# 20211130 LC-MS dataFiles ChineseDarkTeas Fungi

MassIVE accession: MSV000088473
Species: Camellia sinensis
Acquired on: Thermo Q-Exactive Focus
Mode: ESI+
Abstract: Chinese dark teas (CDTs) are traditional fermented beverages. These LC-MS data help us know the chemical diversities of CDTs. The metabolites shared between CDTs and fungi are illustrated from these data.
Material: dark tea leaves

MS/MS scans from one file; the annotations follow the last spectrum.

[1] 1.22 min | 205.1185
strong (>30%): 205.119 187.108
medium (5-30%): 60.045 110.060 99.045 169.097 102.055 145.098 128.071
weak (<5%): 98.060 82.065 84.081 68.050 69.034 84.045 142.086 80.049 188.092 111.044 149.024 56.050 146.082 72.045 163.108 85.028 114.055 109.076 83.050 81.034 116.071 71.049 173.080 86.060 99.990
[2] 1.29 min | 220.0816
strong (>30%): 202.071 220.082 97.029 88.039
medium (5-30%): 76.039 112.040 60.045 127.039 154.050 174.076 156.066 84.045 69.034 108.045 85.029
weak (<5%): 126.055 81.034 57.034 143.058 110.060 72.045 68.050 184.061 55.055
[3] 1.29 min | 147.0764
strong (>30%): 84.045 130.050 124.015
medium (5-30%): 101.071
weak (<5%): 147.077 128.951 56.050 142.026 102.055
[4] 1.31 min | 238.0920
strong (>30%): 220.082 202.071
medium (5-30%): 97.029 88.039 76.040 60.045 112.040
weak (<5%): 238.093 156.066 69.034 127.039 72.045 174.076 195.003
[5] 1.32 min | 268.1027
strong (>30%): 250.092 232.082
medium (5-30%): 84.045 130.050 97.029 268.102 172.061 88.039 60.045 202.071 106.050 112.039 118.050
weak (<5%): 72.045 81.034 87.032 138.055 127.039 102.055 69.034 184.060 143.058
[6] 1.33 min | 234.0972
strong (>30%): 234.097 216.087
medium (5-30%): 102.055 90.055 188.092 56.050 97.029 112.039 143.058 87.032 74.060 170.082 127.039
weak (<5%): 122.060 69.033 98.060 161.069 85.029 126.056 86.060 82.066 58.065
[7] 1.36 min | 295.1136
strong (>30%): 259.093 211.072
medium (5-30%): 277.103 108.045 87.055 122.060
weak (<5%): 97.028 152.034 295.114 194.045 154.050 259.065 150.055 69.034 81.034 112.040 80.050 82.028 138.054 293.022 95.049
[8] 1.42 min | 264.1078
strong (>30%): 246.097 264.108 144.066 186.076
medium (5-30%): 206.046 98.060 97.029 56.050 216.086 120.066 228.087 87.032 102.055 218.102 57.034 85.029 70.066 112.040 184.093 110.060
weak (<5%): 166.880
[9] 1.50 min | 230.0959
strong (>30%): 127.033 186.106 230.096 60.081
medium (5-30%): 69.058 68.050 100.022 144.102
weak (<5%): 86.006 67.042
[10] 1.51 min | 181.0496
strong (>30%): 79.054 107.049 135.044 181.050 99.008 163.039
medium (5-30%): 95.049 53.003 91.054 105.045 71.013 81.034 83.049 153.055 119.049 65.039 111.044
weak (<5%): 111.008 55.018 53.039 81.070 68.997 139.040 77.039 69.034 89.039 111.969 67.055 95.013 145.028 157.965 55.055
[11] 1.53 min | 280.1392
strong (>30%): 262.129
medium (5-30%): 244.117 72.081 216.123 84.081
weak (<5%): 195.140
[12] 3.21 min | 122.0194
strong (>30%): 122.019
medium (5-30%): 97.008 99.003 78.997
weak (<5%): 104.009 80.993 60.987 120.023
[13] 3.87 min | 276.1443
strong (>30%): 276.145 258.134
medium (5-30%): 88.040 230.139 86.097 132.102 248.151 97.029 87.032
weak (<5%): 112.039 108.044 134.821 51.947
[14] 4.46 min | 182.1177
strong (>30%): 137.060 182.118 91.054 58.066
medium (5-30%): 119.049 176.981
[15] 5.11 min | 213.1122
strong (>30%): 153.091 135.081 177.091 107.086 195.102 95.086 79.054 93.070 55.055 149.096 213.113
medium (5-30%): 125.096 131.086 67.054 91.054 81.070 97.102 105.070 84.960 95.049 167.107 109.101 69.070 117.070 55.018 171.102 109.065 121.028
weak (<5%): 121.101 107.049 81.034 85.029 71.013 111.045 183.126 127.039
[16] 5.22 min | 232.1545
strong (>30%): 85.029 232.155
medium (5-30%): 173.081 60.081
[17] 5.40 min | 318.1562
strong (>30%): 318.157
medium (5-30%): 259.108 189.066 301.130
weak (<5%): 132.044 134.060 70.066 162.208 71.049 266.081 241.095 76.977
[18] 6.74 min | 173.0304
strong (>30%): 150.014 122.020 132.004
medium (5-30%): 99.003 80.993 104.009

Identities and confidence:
1 (205.1185): Ion C8H17N2O4+, likely [M+H]+ of C8H16N2O4; structure open.
Structure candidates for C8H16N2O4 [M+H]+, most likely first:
  N-[6-(aminomethyl)-4,5-dihydroxyoxan-3-yl]acetamide, CC(=O)NC1COC(CN)C(O)C1O 33%
  CC(=O)NC1CNC(CO)C(O)C1O 4%
  other 63%
2 (220.0816): Ion formula C8H14NO6+; adduct and structure open. May be an in-source fragment of 4.
3 (147.0764): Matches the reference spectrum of Glutamine. Formula C5H10N2O3, ion [M+H]+, structure N=C(O)CCC(N)C(=O)O.
4 (238.0920): Ion C8H16NO7+, likely [M+H]+ of C8H15NO7; structure open.
5 (268.1027): Ion C9H18NO8+, likely [M+H]+ of C9H17NO8; structure open.
Structure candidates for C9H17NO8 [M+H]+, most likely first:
  N-(1-Deoxy-1-fructosyl)serine, O=C(O)C(CO)NCC1(O)OC(CO)C(O)C1O 11%
  other 89%
6 (234.0972): Ion formula C9H16NO6+; adduct and structure open. Likely class: Carboxylic acids and derivatives.
7 (295.1136): Ion C10H19N2O8+, likely [M+H]+ of C10H18N2O8; structure open.
Structure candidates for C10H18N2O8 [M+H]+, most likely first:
  Fructose-asparagine, NC(=O)CC(NCC(=O)C(O)C(O)C(O)CO)C(=O)O 31%
  NC(=O)CC(NCC1(O)OCC(O)C(O)C1O)C(=O)O 4%
  NC(=O)CC(NC(C=O)C(O)C(O)C(O)CO)C(=O)O (in silico) 4%
  other 61%
8 (264.1078): Ion formula C10H18NO7+; adduct and structure open.
9 (230.0959): Level 2: Ergothioneine | C9H15N3O2S | [M+H]+ | O=C([O-])C(Cc1c[nH]c(=S)[nH]1)[N+](C)(C)C
10 (181.0496): Level 3: related to the [M+H-H2O]+ ion of Vanylglycol, COc1cc(C(O)CO)ccc1O, with +O -H2 (+13.9793 Da). Ion formula C9H9O4+. The link is tentative.
11 (280.1392): Ion C11H22NO7+, likely [M+H]+ of C11H21NO7; structure open. Likely class: Carboxylic acids and derivatives.
Structure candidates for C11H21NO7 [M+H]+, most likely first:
  N-(1-Deoxy-1-fructosyl)valine, CC(C)C(NCC1(O)OC(CO)C(O)C1O)C(=O)O 15%
  CC(C)C(NCC(=O)C(O)C(O)C(O)CO)C(=O)O 8%
  N-(1-deoxy-fructopyranos-1-yl)-valine betaine, CC(C)C(NCC1(O)OCC(O)C(O)C1O)C(=O)O 7%
  other 70%
12 (122.0194): No confident match or formula.
13 (276.1443): Ion formula C12H22NO6+; adduct and structure open. Likely class: Carboxylic acids and derivatives.
14 (182.1177): Ion C10H16NO2+, likely [M+H]+ of C10H15NO2; structure open.
Structure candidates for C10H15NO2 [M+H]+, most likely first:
  N,N-Dimethyldopamine, CN(C)CCc1ccc(O)c(O)c1 30%
  other 70%
15 (213.1122): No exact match. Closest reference: Alyxialactone, CC1C(O)CC2C(CO)C(=O)OCC12 ([M+H]+ 201.1121), shifted by +12.0000 (+C). That gives C11H16O4 ([M+H]+). Treat the relationship as a lead only.
16 (232.1545): Ion formula C11H22NO4+; adduct and structure open. Likely class: Fatty Acyls.
17 (318.1562): Ion formula probably C15H20N5O3+.
18 (173.0304): No confident match or formula.
